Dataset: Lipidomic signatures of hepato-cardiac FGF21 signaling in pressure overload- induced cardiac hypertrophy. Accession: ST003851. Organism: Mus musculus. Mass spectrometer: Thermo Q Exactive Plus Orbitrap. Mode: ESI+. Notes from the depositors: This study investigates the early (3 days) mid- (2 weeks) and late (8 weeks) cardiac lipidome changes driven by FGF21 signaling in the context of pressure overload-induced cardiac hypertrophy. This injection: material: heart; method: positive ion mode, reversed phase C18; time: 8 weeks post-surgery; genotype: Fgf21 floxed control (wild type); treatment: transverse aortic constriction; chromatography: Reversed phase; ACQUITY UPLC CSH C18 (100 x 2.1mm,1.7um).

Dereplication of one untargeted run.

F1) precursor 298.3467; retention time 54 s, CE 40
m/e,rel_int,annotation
298.3467,100.00,C20H44N+ (precursor)
186.2218,6.88,C12H28N+ (C8H16 lost)
158.1904,6.58,C10H24N+ (C10H20 lost)
57.0708,4.35,C4H9+
58.0661,3.52,C3H8N+
71.0863,1.62,C5H11+
156.1749,0.75,C10H22N+ (C10H22 lost)
184.2058,0.67,
85.1017,0.56,C6H13+
Composition C20H44N+; not identified further. Likely class: Organonitrogen compounds.

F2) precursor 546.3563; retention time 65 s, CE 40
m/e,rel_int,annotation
184.0734,100.00,C5H15NO4P+
86.0972,28.88,C5H12N+
125.0001,19.80,C2H6O4P+
60.0818,7.14,C3H10N+
89.0605,6.11,
119.0858,5.36,C9H11+
133.0863,4.53,
104.1076,4.33,C5H14NO+
98.9849,3.16,
71.0863,2.88,
71.0737,2.66,
121.0651,2.57,
291.2310,2.35,
403.2335,2.31,
546.3549,2.10,C28H53NO7P+ (precursor)
Level 3: LPC 20:3 | C28H52NO7P | [M+H]+.

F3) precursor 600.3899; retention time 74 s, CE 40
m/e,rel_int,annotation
58.0661,100.00,C3H8N+
116.1073,91.80,C6H14NO+
99.0809,6.15,C6H11O+
89.0603,4.55,
133.0862,2.41,
57.0708,2.02,
Level 4: C35H54NO7+.
